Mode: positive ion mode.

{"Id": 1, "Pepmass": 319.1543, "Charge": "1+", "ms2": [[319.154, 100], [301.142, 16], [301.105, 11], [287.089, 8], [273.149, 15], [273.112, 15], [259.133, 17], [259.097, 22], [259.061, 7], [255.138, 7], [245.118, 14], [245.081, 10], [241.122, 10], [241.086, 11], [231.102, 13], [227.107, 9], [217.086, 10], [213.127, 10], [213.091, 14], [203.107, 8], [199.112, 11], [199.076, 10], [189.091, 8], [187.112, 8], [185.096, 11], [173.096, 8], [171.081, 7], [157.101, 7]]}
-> Ion formula C18H23O5+; adduct and structure open. Retention time: 7.8 min.
Peak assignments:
  157.101 = C12H13+
  171.081 = C12H11O+
  173.096 = C12H13O+
  185.096 = C13H13O+
  187.112 = C13H15O+
  189.091 = C12H13O2+
  199.076 = C13H11O2+
  199.112 = C14H15O+
  203.107 = C13H15O2+
  213.091 = C14H13O2+
  213.127 = C15H17O+
  217.086 = C13H13O3+
  227.107 = C15H15O2+
  231.102 = C14H15O3+
  241.086 = C15H13O3+
  241.122 = C16H17O2+
  245.081 = C14H13O4+
  245.118 = C15H17O3+
  255.138 = C17H19O2+
  259.097 = C15H15O4+
  259.133 = C16H19O3+
  273.112 = C16H17O4+
  273.149 = C17H21O3+
  319.154 = C18H23O5+ precursor

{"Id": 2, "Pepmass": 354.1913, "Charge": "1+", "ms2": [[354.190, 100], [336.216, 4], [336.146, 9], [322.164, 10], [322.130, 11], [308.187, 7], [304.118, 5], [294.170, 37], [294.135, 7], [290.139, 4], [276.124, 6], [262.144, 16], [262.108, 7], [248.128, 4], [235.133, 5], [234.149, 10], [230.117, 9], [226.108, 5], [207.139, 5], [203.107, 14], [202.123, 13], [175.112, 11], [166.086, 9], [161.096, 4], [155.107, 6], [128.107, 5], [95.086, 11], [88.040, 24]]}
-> Likely formula C18H27NO6 ([M+H]+, ion C18H28NO6+). Class: Carboxylic acids and derivatives. Retention time: 7.2 min.
Peak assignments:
  88.040 = C3H6NO2+
  95.086 = C7H11+
  128.107 = C7H14NO+
  155.107 = C9H15O2+
  161.096 = C11H13O+
  166.086 = C9H12NO2+
  175.112 = C12H15O+
  202.123 = C13H16NO+
  203.107 = C13H15O2+
  207.139 = C13H19O2+
  226.108 = C11H16NO4+
  234.149 = C14H20NO2+
  235.133 = C14H19O3+
  248.128 = C14H18NO3+
  262.144 = C15H20NO3+
  276.124 = C15H18NO4+
  290.139 = C16H20NO4+
  294.170 = C16H24NO4+
  308.187 = C17H26NO4+
  354.190 = C18H28NO6+ precursor
Candidates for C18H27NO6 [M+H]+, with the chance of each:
  COC(=O)CC1C(C(C)=CC=CC(C)C(=O)OC)CNC1C(=O)OC (in silico), p=0.12
  other, p=0.88

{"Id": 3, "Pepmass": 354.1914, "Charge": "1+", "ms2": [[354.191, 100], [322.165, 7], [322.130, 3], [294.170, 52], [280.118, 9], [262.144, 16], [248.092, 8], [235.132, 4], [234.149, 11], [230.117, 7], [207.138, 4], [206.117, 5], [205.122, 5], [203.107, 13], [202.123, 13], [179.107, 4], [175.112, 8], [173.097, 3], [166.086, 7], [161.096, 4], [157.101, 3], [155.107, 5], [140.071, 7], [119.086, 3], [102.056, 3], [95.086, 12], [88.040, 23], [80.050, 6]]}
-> Likely formula C18H27NO6 ([M+H]+, ion C18H28NO6+). Retention time: 7.5 min.
Peak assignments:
  80.050 = C5H6N+
  88.040 = C3H6NO2+
  95.086 = C7H11+
  102.056 = C4H8NO2+
  119.086 = C9H11+
  140.071 = C7H10NO2+
  155.107 = C9H15O2+
  157.101 = C12H13+
  161.096 = C11H13O+
  166.086 = C9H12NO2+
  173.097 = C12H13O+
  175.112 = C12H15O+
  179.107 = C11H15O2+
  202.123 = C13H16NO+
  203.107 = C13H15O2+
  205.122 = C13H17O2+
  206.117 = C12H16NO2+
  207.138 = C13H19O2+
  234.149 = C14H20NO2+
  262.144 = C15H20NO3+
  280.118 = C14H18NO5+
  294.170 = C16H24NO4+
  322.165 = C17H24NO5+
  354.191 = C18H28NO6+ precursor
Candidates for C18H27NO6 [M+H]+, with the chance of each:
  COC(=O)CC1C(C(C)=CC=CC(C)C(=O)OC)CNC1C(=O)OC (in silico), p=0.14
  other, p=0.86

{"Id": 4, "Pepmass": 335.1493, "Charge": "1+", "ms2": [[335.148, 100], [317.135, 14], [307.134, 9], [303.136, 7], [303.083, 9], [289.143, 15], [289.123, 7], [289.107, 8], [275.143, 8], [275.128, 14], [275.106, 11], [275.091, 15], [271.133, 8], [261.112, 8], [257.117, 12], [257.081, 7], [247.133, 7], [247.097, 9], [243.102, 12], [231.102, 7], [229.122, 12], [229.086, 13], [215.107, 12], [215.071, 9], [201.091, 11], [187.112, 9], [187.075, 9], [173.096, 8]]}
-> Ion formula C18H23O6+; adduct and structure open. Retention time: 7.8 min.
Peak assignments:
  173.096 = C12H13O+
  187.075 = C12H11O2+
  187.112 = C13H15O+
  201.091 = C13H13O2+
  215.071 = C13H11O3+
  215.107 = C14H15O2+
  229.086 = C14H13O3+
  229.122 = C15H17O2+
  231.102 = C14H15O3+
  243.102 = C15H15O3+
  247.097 = C14H15O4+
  247.133 = C15H19O3+
  257.081 = C15H13O4+
  257.117 = C16H17O3+
  261.112 = C15H17O4+
  271.133 = C17H19O3+
  275.091 = C15H15O5+
  275.128 = C16H19O4+
  289.107 = C16H17O5+
  289.143 = C17H21O4+
  335.148 = C18H23O6+ precursor

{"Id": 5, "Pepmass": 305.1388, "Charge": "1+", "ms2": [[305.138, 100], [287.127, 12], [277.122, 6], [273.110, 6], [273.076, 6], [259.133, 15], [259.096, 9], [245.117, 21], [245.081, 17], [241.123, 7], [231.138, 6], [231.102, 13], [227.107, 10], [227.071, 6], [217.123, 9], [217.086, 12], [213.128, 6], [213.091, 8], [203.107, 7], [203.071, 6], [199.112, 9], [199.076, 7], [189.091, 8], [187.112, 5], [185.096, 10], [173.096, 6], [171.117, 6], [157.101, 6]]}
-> Ion formula C17H21O5+; adduct and structure open. Retention time: 7.8 min.
Peak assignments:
  157.101 = C12H13+
  171.117 = C13H15+
  173.096 = C12H13O+
  185.096 = C13H13O+
  187.112 = C13H15O+
  189.091 = C12H13O2+
  199.076 = C13H11O2+
  199.112 = C14H15O+
  203.071 = C12H11O3+
  203.107 = C13H15O2+
  213.091 = C14H13O2+
  213.128 = C15H17O+
  217.086 = C13H13O3+
  217.123 = C14H17O2+
  227.071 = C14H11O3+
  227.107 = C15H15O2+
  231.102 = C14H15O3+
  231.138 = C15H19O2+
  241.123 = C16H17O2+
  245.081 = C14H13O4+
  245.117 = C15H17O3+
  259.096 = C15H15O4+
  259.133 = C16H19O3+
  305.138 = C17H21O5+ precursor

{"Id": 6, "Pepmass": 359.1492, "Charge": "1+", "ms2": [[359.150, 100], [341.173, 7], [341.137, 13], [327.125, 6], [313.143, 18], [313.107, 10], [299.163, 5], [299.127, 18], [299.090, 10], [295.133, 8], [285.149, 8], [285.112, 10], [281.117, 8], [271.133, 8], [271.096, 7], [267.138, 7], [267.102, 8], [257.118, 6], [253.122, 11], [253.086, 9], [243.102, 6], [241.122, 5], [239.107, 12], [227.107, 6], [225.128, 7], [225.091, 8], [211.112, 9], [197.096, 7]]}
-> Ion formula C20H23O6+; adduct and structure open. Retention time: 7.6 min.
Peak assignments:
  197.096 = C14H13O+
  211.112 = C15H15O+
  225.091 = C15H13O2+
  225.128 = C16H17O+
  227.107 = C15H15O2+
  239.107 = C16H15O2+
  241.122 = C16H17O2+
  243.102 = C15H15O3+
  253.086 = C16H13O3+
  253.122 = C17H17O2+
  257.118 = C16H17O3+
  267.102 = C17H15O3+
  267.138 = C18H19O2+
  271.096 = C16H15O4+
  271.133 = C17H19O3+
  281.117 = C18H17O3+
  285.112 = C17H17O4+
  285.149 = C18H21O3+
  295.133 = C19H19O3+
  313.107 = C18H17O5+
  313.143 = C19H21O4+
  327.125 = C19H19O5+
  359.150 = C20H23O6+ precursor

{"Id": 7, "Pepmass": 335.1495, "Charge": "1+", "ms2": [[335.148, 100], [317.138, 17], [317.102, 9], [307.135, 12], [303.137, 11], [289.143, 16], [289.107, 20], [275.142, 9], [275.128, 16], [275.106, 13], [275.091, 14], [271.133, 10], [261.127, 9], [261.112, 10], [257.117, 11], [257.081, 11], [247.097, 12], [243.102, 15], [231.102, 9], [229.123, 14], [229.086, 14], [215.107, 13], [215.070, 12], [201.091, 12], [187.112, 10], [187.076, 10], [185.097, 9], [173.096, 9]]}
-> Ion formula C18H23O6+; adduct and structure open. Retention time: 7.4 min.
Peak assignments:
  173.096 = C12H13O+
  185.097 = C13H13O+
  187.076 = C12H11O2+
  187.112 = C13H15O+
  201.091 = C13H13O2+
  215.070 = C13H11O3+
  215.107 = C14H15O2+
  229.086 = C14H13O3+
  229.123 = C15H17O2+
  231.102 = C14H15O3+
  243.102 = C15H15O3+
  247.097 = C14H15O4+
  257.081 = C15H13O4+
  257.117 = C16H17O3+
  261.112 = C15H17O4+
  271.133 = C17H19O3+
  275.128 = C16H19O4+
  289.107 = C16H17O5+
  289.143 = C17H21O4+
  317.138 = C18H21O5+
  335.148 = C18H23O6+ precursor

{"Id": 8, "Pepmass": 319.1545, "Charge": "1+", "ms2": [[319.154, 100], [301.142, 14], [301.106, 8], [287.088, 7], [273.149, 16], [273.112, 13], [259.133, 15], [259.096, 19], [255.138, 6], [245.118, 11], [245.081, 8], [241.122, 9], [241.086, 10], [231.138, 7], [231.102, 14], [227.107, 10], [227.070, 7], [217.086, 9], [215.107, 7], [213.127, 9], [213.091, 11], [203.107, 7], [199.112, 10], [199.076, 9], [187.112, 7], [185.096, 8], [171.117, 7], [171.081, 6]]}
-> Ion formula C18H23O5+; adduct and structure open. Retention time: 7.9 min.
Peak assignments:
  171.081 = C12H11O+
  171.117 = C13H15+
  185.096 = C13H13O+
  187.112 = C13H15O+
  199.076 = C13H11O2+
  199.112 = C14H15O+
  203.107 = C13H15O2+
  213.091 = C14H13O2+
  213.127 = C15H17O+
  215.107 = C14H15O2+
  217.086 = C13H13O3+
  227.107 = C15H15O2+
  231.102 = C14H15O3+
  231.138 = C15H19O2+
  241.086 = C15H13O3+
  241.122 = C16H17O2+
  245.081 = C14H13O4+
  245.118 = C15H17O3+
  255.138 = C17H19O2+
  259.096 = C15H15O4+
  259.133 = C16H19O3+
  273.112 = C16H17O4+
  273.149 = C17H21O3+
  319.154 = C18H23O5+ precursor

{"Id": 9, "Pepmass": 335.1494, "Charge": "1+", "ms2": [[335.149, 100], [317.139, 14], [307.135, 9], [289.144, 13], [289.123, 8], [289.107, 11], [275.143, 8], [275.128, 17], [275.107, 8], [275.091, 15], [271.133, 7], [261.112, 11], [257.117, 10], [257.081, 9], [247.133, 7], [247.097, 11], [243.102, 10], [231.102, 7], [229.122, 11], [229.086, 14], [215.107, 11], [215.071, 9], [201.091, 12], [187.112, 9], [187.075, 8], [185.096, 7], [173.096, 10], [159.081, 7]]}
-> Ion formula C18H23O6+; adduct and structure open. Retention time: 7.9 min.
Peak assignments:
  159.081 = C11H11O+
  173.096 = C12H13O+
  185.096 = C13H13O+
  187.075 = C12H11O2+
  187.112 = C13H15O+
  201.091 = C13H13O2+
  215.071 = C13H11O3+
  215.107 = C14H15O2+
  229.086 = C14H13O3+
  229.122 = C15H17O2+
  231.102 = C14H15O3+
  243.102 = C15H15O3+
  247.097 = C14H15O4+
  247.133 = C15H19O3+
  257.081 = C15H13O4+
  257.117 = C16H17O3+
  261.112 = C15H17O4+
  271.133 = C17H19O3+
  275.091 = C15H15O5+
  275.128 = C16H19O4+
  289.107 = C16H17O5+
  289.144 = C17H21O4+
  317.139 = C18H21O5+
  335.149 = C18H23O6+ precursor

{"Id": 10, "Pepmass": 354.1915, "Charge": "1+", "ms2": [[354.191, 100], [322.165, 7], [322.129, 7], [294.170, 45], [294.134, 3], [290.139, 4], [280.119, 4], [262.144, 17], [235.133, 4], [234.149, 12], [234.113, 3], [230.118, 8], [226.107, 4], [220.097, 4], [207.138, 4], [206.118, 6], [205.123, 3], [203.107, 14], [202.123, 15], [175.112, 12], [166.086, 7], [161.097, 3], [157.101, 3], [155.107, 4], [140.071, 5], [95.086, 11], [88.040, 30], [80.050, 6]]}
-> Likely formula C18H27NO6 ([M+H]+, ion C18H28NO6+). Retention time: 7.6 min.
Peak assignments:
  80.050 = C5H6N+
  88.040 = C3H6NO2+
  95.086 = C7H11+
  140.071 = C7H10NO2+
  155.107 = C9H15O2+
  157.101 = C12H13+
  161.097 = C11H13O+
  166.086 = C9H12NO2+
  175.112 = C12H15O+
  202.123 = C13H16NO+
  203.107 = C13H15O2+
  205.123 = C13H17O2+
  206.118 = C12H16NO2+
  207.138 = C13H19O2+
  220.097 = C12H14NO3+
  234.113 = C13H16NO3+
  234.149 = C14H20NO2+
  235.133 = C14H19O3+
  262.144 = C15H20NO3+
  280.119 = C14H18NO5+
  290.139 = C16H20NO4+
  294.134 = C15H20NO5+
  294.170 = C16H24NO4+
  322.165 = C17H24NO5+
  354.191 = C18H28NO6+ precursor
Candidates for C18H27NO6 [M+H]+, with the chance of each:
  COC(=O)CC1C(C(C)=CC=CC(C)C(=O)OC)CNC1C(=O)OC (in silico), p=0.14
  other, p=0.86

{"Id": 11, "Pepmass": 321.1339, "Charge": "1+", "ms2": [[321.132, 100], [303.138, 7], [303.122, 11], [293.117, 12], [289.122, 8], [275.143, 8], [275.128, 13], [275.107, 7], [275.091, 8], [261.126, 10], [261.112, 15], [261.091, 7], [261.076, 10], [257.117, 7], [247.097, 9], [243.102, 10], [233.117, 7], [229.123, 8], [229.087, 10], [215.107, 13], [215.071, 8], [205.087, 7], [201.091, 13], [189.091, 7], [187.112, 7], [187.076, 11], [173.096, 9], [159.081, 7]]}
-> Likely formula C17H20O6 ([M+H]+, ion C17H21O6+). Retention time: 7.5 min.
Peak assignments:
  159.081 = C11H11O+
  173.096 = C12H13O+
  187.076 = C12H11O2+
  187.112 = C13H15O+
  189.091 = C12H13O2+
  201.091 = C13H13O2+
  205.087 = C12H13O3+
  215.071 = C13H11O3+
  215.107 = C14H15O2+
  229.087 = C14H13O3+
  229.123 = C15H17O2+
  233.117 = C14H17O3+
  243.102 = C15H15O3+
  247.097 = C14H15O4+
  257.117 = C16H17O3+
  261.076 = C14H13O5+
  261.112 = C15H17O4+
  275.091 = C15H15O5+
  275.128 = C16H19O4+
  303.122 = C17H19O5+
  321.132 = C17H21O6+ precursor

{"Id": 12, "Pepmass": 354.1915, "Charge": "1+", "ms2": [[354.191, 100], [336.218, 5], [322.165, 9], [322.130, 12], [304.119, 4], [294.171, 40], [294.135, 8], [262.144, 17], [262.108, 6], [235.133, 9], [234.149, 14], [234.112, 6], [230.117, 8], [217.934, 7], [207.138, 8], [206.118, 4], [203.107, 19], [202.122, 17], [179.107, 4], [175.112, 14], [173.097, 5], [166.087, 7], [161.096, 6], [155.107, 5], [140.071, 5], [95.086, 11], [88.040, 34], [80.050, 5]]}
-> Likely formula C18H27NO6 ([M+H]+, ion C18H28NO6+). Class: Carboxylic acids and derivatives. Retention time: 7.8 min.
Peak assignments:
  80.050 = C5H6N+
  88.040 = C3H6NO2+
  95.086 = C7H11+
  140.071 = C7H10NO2+
  155.107 = C9H15O2+
  161.096 = C11H13O+
  166.087 = C9H12NO2+
  173.097 = C12H13O+
  175.112 = C12H15O+
  179.107 = C11H15O2+
  202.122 = C13H16NO+
  203.107 = C13H15O2+
  206.118 = C12H16NO2+
  207.138 = C13H19O2+
  234.112 = C13H16NO3+
  234.149 = C14H20NO2+
  235.133 = C14H19O3+
  262.144 = C15H20NO3+
  294.135 = C15H20NO5+
  294.171 = C16H24NO4+
  322.165 = C17H24NO5+
  354.191 = C18H28NO6+ precursor
Candidates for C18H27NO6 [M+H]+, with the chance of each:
  COC(=O)CC1C(C(C)=CC=CC(C)C(=O)OC)CNC1C(=O)OC (in silico), p=0.12
  other, p=0.88

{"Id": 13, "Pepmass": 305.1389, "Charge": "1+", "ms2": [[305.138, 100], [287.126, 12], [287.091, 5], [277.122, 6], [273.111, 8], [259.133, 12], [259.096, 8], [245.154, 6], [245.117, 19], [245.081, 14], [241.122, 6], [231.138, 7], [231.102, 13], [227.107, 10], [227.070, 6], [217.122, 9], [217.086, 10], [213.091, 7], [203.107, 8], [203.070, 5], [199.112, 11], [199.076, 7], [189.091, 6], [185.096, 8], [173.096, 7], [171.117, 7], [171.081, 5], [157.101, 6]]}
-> Ion formula C17H21O5+; adduct and structure open. Retention time: 8.0 min.
Peak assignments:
  157.101 = C12H13+
  171.081 = C12H11O+
  171.117 = C13H15+
  173.096 = C12H13O+
  185.096 = C13H13O+
  189.091 = C12H13O2+
  199.076 = C13H11O2+
  199.112 = C14H15O+
  203.070 = C12H11O3+
  203.107 = C13H15O2+
  213.091 = C14H13O2+
  217.086 = C13H13O3+
  217.122 = C14H17O2+
  227.070 = C14H11O3+
  227.107 = C15H15O2+
  231.102 = C14H15O3+
  231.138 = C15H19O2+
  241.122 = C16H17O2+
  245.081 = C14H13O4+
  245.117 = C15H17O3+
  259.096 = C15H15O4+
  259.133 = C16H19O3+
  305.138 = C17H21O5+ precursor

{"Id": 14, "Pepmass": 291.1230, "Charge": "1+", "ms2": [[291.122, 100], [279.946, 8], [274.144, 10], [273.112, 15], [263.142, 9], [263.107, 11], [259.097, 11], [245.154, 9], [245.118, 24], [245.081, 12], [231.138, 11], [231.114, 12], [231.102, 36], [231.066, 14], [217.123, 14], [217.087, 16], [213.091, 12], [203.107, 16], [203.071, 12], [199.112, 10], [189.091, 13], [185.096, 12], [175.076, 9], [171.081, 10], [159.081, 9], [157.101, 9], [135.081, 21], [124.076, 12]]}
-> Ion formula C16H19O5+; adduct and structure open. Retention time: 7.2 min.
Peak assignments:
  135.081 = C9H11O+
  157.101 = C12H13+
  159.081 = C11H11O+
  171.081 = C12H11O+
  175.076 = C11H11O2+
  185.096 = C13H13O+
  189.091 = C12H13O2+
  199.112 = C14H15O+
  203.071 = C12H11O3+
  203.107 = C13H15O2+
  213.091 = C14H13O2+
  217.087 = C13H13O3+
  217.123 = C14H17O2+
  231.066 = C13H11O4+
  231.102 = C14H15O3+
  245.081 = C14H13O4+
  245.118 = C15H17O3+
  259.097 = C15H15O4+
  273.112 = C16H17O4+
  291.122 = C16H19O5+ precursor

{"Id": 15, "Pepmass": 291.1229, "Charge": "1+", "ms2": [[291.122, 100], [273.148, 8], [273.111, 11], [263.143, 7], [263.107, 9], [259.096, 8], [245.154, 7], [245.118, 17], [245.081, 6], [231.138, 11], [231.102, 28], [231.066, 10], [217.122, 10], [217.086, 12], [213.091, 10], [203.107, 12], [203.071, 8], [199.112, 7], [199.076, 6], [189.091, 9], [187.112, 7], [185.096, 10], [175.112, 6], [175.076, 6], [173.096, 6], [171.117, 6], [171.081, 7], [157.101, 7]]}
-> Ion formula C16H19O5+; adduct and structure open. Retention time: 7.9 min.
Peak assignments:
  157.101 = C12H13+
  171.081 = C12H11O+
  171.117 = C13H15+
  173.096 = C12H13O+
  175.076 = C11H11O2+
  175.112 = C12H15O+
  185.096 = C13H13O+
  187.112 = C13H15O+
  189.091 = C12H13O2+
  199.076 = C13H11O2+
  199.112 = C14H15O+
  203.071 = C12H11O3+
  203.107 = C13H15O2+
  213.091 = C14H13O2+
  217.086 = C13H13O3+
  217.122 = C14H17O2+
  231.066 = C13H11O4+
  231.102 = C14H15O3+
  245.081 = C14H13O4+
  245.118 = C15H17O3+
  291.122 = C16H19O5+ precursor

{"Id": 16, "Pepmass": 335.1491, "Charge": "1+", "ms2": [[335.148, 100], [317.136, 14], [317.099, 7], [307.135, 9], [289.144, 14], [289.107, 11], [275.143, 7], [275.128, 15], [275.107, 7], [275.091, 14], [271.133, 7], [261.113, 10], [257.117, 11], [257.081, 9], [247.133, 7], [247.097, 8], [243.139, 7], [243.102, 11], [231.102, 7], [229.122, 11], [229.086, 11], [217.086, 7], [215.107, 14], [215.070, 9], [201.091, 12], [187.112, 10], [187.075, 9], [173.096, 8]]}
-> Ion formula C18H23O6+; adduct and structure open. Retention time: 8.0 min.
Peak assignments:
  173.096 = C12H13O+
  187.075 = C12H11O2+
  187.112 = C13H15O+
  201.091 = C13H13O2+
  215.070 = C13H11O3+
  215.107 = C14H15O2+
  217.086 = C13H13O3+
  229.086 = C14H13O3+
  229.122 = C15H17O2+
  231.102 = C14H15O3+
  243.102 = C15H15O3+
  243.139 = C16H19O2+
  247.097 = C14H15O4+
  247.133 = C15H19O3+
  257.081 = C15H13O4+
  257.117 = C16H17O3+
  261.113 = C15H17O4+
  271.133 = C17H19O3+
  275.091 = C15H15O5+
  275.128 = C16H19O4+
  289.107 = C16H17O5+
  289.144 = C17H21O4+
  335.148 = C18H23O6+ precursor

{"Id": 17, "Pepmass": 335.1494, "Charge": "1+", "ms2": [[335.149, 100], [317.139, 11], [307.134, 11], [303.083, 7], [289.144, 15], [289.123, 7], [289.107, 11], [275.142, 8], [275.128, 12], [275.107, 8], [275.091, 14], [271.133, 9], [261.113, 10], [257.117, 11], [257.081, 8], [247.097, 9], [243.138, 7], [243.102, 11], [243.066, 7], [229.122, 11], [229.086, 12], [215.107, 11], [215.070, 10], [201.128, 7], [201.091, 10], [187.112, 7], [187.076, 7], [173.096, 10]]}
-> Ion formula C18H23O6+; adduct and structure open. Retention time: 7.7 min.
Peak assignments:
  173.096 = C12H13O+
  187.076 = C12H11O2+
  187.112 = C13H15O+
  201.091 = C13H13O2+
  201.128 = C14H17O+
  215.070 = C13H11O3+
  215.107 = C14H15O2+
  229.086 = C14H13O3+
  229.122 = C15H17O2+
  243.102 = C15H15O3+
  243.138 = C16H19O2+
  247.097 = C14H15O4+
  257.081 = C15H13O4+
  257.117 = C16H17O3+
  261.113 = C15H17O4+
  271.133 = C17H19O3+
  275.091 = C15H15O5+
  275.128 = C16H19O4+
  289.107 = C16H17O5+
  289.144 = C17H21O4+
  317.139 = C18H21O5+
  335.149 = C18H23O6+ precursor

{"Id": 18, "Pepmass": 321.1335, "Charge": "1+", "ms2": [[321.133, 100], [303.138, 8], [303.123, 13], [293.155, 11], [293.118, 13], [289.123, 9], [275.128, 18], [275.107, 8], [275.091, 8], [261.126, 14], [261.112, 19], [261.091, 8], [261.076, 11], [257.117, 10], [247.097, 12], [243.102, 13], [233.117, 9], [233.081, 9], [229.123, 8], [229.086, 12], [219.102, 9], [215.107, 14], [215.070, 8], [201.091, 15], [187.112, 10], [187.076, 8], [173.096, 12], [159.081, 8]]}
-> Likely formula C17H20O6 ([M+H]+, ion C17H21O6+). Retention time: 7.4 min.
Peak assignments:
  159.081 = C11H11O+
  173.096 = C12H13O+
  187.076 = C12H11O2+
  187.112 = C13H15O+
  201.091 = C13H13O2+
  215.070 = C13H11O3+
  215.107 = C14H15O2+
  219.102 = C13H15O3+
  229.086 = C14H13O3+
  229.123 = C15H17O2+
  233.081 = C13H13O4+
  233.117 = C14H17O3+
  243.102 = C15H15O3+
  247.097 = C14H15O4+
  257.117 = C16H17O3+
  261.076 = C14H13O5+
  261.112 = C15H17O4+
  275.091 = C15H15O5+
  275.128 = C16H19O4+
  303.123 = C17H19O5+
  321.133 = C17H21O6+ precursor

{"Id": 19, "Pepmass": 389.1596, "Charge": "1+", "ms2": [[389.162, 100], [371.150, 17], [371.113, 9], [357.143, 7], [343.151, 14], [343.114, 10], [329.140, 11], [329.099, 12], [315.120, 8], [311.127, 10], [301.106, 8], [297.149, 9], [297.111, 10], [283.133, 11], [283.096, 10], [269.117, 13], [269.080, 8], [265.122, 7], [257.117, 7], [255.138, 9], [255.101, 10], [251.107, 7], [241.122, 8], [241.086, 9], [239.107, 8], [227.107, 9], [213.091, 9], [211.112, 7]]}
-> Ion formula C21H25O7+; adduct and structure open. Retention time: 7.3 min.
Peak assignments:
  211.112 = C15H15O+
  213.091 = C14H13O2+
  227.107 = C15H15O2+
  239.107 = C16H15O2+
  241.086 = C15H13O3+
  241.122 = C16H17O2+
  251.107 = C17H15O2+
  255.101 = C16H15O3+
  255.138 = C17H19O2+
  265.122 = C18H17O2+
  283.096 = C17H15O4+
  283.133 = C18H19O3+
  297.149 = C19H21O3+
  329.140 = C19H21O5+
  371.150 = C21H23O6+
  389.162 = C21H25O7+ precursor

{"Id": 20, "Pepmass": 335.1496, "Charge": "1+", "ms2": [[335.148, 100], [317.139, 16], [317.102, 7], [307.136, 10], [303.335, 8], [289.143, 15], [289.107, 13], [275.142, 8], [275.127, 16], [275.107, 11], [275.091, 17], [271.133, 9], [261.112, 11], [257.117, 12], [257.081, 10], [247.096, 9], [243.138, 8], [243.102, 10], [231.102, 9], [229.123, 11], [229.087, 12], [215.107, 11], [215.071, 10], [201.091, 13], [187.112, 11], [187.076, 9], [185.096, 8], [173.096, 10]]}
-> Ion formula C18H23O6+; adduct and structure open. Retention time: 7.6 min.
Peak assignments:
  173.096 = C12H13O+
  185.096 = C13H13O+
  187.076 = C12H11O2+
  187.112 = C13H15O+
  201.091 = C13H13O2+
  215.071 = C13H11O3+
  215.107 = C14H15O2+
  229.087 = C14H13O3+
  229.123 = C15H17O2+
  231.102 = C14H15O3+
  243.102 = C15H15O3+
  243.138 = C16H19O2+
  247.096 = C14H15O4+
  257.081 = C15H13O4+
  257.117 = C16H17O3+
  261.112 = C15H17O4+
  271.133 = C17H19O3+
  275.091 = C15H15O5+
  275.127 = C16H19O4+
  289.143 = C17H21O4+
  317.139 = C18H21O5+
  335.148 = C18H23O6+ precursor

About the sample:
Listed for the study as a whole: Synechococcus, environmental samples
Instrument: Orbitrap QExactive HF
Preparation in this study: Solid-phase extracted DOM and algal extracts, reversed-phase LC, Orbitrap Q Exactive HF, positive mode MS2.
Material: mixture of algal extract and marine DOM
Project: DOM Interlab-LCMS 2021 - lab15
Repository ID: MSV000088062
